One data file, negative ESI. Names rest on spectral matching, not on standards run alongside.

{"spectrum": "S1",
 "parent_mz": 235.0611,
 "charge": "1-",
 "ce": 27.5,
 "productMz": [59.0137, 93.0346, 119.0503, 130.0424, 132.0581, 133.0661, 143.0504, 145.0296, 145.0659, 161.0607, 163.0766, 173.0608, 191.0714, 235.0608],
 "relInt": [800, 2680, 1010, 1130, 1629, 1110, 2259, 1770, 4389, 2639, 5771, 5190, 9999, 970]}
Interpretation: Ion formula C12H11O5-; adduct and structure open.

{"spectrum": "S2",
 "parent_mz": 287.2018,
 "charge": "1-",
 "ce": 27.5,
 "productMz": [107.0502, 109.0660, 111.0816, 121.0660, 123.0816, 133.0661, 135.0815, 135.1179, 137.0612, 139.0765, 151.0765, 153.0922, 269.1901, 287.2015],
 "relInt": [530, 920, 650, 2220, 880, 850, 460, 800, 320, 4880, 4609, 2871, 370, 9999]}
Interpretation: Ion formula C19H27O2-; adduct and structure open.

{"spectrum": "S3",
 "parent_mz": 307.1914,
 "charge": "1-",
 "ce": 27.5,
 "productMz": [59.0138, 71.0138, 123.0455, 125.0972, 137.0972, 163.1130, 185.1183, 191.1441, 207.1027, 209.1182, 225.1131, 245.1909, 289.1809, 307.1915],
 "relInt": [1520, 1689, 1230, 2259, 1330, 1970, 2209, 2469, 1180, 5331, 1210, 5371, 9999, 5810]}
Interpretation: Likely formula C18H28O4 ([M-H]-, ion C18H27O4-).

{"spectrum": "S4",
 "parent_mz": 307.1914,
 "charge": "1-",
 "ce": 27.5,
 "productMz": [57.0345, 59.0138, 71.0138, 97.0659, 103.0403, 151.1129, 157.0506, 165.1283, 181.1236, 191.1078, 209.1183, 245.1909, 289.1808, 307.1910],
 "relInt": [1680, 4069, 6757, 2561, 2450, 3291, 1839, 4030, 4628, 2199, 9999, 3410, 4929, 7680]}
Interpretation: Likely formula C18H28O4 ([M-H]-, ion C18H27O4-).

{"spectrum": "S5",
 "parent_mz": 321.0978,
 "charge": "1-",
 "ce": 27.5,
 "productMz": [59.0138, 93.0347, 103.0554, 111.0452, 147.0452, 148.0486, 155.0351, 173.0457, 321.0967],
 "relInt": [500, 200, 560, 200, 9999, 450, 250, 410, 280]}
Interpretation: Likely formula C16H18O7 ([M-H]-, ion C16H17O7-). Likely class: Organooxygen compounds.
Chance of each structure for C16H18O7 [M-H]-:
5-O-Cinnamoylquinic acid, O=C(C=Cc1ccccc1)OC1CC(O)(C(=O)O)CC(O)C1O (in silico) (7%)
O=C(C=Cc1ccccc1)OC(=O)C1(O)CC(O)C(O)C(O)C1 (4%)
something else (89%)

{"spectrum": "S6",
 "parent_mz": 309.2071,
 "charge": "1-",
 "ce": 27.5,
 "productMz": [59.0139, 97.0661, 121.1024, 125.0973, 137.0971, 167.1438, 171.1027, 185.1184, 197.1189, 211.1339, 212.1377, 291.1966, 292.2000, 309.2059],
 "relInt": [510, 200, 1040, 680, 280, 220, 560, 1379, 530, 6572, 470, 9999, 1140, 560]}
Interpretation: Ion formula C18H29O4-; adduct and structure open. Likely class: Fatty Acyls.

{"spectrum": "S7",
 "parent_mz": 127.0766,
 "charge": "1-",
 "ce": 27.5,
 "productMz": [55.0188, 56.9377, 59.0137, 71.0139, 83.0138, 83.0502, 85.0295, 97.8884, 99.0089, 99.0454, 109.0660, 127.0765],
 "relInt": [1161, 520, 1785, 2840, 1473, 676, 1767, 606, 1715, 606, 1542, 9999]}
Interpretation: Likely formula C7H12O2 ([M-H]-, ion C7H11O2-).

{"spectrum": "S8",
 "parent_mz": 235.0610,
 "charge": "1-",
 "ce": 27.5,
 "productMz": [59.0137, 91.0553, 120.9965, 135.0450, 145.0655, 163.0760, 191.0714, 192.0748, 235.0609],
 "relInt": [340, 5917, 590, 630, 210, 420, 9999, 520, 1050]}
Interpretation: Ion formula C12H11O5-; adduct and structure open.

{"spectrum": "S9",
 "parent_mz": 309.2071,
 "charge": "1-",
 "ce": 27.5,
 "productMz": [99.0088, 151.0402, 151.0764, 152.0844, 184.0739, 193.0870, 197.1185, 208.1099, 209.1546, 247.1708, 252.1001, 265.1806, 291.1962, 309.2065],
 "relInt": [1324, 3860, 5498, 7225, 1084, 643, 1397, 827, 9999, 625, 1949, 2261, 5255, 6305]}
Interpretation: Ion formula C18H29O4-; adduct and structure open.

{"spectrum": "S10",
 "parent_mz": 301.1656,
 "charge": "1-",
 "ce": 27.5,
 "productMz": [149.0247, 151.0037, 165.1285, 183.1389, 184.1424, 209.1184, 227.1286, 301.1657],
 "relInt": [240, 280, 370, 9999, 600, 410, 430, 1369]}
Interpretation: Likely formula C15H26O6 ([M-H]-, ion C15H25O6-).

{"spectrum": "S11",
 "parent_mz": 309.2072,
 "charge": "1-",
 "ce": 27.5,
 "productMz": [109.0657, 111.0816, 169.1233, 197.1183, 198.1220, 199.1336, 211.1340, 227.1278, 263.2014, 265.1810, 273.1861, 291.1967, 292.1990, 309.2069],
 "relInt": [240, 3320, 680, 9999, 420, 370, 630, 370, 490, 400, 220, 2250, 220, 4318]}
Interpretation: Ion formula C18H29O4-; adduct and structure open.

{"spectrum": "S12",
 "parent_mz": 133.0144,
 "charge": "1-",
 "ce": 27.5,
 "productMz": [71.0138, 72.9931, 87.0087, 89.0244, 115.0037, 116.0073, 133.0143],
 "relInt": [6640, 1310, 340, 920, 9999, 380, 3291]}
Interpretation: [M-H]-, C4H6O5, O=C(O)CC(O)C(=O)O, Malic acid [level 2]. Class: Hydroxy acids and derivatives.

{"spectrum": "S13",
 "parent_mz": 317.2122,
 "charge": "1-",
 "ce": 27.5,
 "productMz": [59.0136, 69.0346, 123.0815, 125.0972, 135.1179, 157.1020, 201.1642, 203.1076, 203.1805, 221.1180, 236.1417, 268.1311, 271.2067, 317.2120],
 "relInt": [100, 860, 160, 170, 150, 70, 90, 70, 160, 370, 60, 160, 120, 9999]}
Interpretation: Ion formula C20H29O3-; adduct and structure open. Likely class: Prenol lipids.

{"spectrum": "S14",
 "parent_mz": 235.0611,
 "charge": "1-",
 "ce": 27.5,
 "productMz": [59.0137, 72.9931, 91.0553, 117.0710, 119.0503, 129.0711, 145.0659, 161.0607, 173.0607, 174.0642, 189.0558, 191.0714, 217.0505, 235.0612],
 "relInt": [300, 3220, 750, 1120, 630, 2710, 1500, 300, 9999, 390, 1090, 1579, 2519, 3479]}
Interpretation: Ion formula C12H11O5-; adduct and structure open.

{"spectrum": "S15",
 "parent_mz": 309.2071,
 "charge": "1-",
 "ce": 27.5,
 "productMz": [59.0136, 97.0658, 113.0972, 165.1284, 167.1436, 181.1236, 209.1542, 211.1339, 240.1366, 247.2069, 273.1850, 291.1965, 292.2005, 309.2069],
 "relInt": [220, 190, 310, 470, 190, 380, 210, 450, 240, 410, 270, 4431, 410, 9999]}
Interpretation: Ion formula C18H29O4-; adduct and structure open. Likely class: Fatty Acyls.

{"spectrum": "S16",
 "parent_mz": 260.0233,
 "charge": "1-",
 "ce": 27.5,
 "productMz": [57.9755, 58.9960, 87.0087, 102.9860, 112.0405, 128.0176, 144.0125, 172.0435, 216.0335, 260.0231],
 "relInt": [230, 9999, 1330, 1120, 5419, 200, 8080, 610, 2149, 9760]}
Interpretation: Formula C9H11NO6S ([M-H]-), rings plus double bonds: 5. No structure assigned.

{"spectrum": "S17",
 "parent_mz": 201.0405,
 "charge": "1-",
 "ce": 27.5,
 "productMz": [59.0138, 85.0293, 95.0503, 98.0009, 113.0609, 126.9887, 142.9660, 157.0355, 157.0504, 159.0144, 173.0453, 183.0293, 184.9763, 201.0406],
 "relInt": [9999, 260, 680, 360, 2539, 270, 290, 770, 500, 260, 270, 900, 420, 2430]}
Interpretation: Likely formula C8H10O6 ([M-H]-, ion C8H9O6-).

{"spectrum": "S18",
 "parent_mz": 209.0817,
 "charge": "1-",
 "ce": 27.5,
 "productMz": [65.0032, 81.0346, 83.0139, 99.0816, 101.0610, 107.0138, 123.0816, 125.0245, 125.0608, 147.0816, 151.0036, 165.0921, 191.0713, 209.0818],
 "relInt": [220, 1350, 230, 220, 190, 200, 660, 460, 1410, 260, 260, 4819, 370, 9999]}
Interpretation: Likely formula C11H14O4 ([M-H]-, ion C11H13O4-). Likely class: Organooxygen compounds.
Chance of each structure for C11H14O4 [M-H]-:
1-(2,4,6-trihydroxyphenyl)pentan-1-one, CCCCC(=O)c1c(O)cc(O)cc1O (38%)
2-methylbutanoyl phloroglucinol, CCC(C)C(=O)c1c(O)cc(O)cc1O (16%)
phlorisovalerophenone, CC(C)CC(=O)c1c(O)cc(O)cc1O (11%)
something else (35%)

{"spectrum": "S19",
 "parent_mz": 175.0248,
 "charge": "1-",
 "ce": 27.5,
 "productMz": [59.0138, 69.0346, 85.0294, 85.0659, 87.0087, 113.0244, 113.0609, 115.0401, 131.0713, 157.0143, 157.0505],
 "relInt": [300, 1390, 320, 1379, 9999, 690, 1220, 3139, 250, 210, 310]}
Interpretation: Ion formula C6H7O6-; adduct and structure open.

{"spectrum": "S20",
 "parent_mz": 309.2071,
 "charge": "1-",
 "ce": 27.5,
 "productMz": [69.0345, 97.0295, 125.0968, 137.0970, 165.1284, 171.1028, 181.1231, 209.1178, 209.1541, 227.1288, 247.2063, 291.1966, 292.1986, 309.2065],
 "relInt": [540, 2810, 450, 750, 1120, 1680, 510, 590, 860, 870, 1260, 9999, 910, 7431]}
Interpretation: Ion formula C18H29O4-; adduct and structure open.

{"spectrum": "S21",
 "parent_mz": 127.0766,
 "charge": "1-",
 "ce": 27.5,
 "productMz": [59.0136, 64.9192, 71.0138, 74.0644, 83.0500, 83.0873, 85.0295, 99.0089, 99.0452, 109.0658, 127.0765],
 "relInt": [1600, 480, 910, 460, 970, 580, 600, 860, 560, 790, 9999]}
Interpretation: Likely formula C7H12O2 ([M-H]-, ion C7H11O2-).

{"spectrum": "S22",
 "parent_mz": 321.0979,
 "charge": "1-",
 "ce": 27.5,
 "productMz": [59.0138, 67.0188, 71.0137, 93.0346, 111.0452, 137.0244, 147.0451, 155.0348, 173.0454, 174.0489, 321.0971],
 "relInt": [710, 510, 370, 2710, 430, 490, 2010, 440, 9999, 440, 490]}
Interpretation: Ion formula C16H17O7-; adduct and structure open. Likely class: Organooxygen compounds.

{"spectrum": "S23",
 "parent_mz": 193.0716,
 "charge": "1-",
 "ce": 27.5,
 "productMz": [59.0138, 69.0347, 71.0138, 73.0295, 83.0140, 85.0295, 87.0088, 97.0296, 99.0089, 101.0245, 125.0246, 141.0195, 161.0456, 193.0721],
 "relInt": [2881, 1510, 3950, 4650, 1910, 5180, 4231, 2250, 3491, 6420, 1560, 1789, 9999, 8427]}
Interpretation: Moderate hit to Quebrachitol, COC1C(O)C(O)C(O)C(O)C1O; C7H14O6 as [M-H]-. The formula is firmer than the structure. Compound class: Organooxygen compounds.

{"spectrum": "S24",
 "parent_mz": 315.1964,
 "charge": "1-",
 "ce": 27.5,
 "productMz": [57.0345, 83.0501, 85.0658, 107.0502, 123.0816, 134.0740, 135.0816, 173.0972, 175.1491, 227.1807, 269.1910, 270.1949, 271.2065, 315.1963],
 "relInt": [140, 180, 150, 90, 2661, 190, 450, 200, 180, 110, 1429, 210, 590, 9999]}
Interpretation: Ion formula C20H27O3-; adduct and structure open.

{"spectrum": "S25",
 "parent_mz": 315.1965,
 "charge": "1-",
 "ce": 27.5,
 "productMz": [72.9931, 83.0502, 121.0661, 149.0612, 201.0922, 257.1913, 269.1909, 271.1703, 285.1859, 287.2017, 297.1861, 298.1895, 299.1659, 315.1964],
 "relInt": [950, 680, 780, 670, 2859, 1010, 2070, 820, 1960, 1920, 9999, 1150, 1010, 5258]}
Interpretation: Ion formula C20H27O3-; adduct and structure open.

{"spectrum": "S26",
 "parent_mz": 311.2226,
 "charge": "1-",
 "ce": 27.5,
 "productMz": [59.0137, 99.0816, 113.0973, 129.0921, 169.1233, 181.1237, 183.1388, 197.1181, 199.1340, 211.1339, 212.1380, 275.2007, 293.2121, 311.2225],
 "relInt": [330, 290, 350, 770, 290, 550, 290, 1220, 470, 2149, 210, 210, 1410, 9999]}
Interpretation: Ion formula C18H31O4-; adduct and structure open.

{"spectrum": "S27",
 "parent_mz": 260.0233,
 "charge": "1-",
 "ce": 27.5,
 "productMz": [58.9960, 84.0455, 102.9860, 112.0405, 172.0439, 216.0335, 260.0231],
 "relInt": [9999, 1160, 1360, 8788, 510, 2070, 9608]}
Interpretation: Best formula C9H11NO6S as [M-H]-; not identified further.

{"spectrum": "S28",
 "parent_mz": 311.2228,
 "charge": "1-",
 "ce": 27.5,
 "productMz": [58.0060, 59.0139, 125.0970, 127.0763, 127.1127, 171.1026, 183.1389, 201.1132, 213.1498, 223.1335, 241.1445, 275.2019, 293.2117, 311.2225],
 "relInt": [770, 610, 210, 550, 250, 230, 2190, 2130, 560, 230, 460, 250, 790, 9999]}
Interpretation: Ion formula C18H31O4-; adduct and structure open. Likely class: Fatty Acyls.

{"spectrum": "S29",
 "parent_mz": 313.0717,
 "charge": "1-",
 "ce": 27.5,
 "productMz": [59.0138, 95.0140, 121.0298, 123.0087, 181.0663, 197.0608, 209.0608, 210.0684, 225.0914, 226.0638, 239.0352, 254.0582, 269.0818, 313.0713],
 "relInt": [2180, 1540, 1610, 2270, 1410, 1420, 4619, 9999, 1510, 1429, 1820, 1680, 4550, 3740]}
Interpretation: Ion formula C17H13O6-; adduct and structure open.

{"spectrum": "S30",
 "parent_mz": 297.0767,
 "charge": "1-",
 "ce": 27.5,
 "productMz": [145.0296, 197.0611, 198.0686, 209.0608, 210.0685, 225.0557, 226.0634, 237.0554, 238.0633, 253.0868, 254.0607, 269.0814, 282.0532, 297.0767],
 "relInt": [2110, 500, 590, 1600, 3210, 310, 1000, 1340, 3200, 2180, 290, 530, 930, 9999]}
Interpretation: Ion formula C17H13O5-; adduct and structure open.

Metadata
Source given for the study: Biancaea decapetala
Acquired on: Q Exactive
Title: Reference metabolome of Biancaea decapetala, several tissues, redundant spectra removed
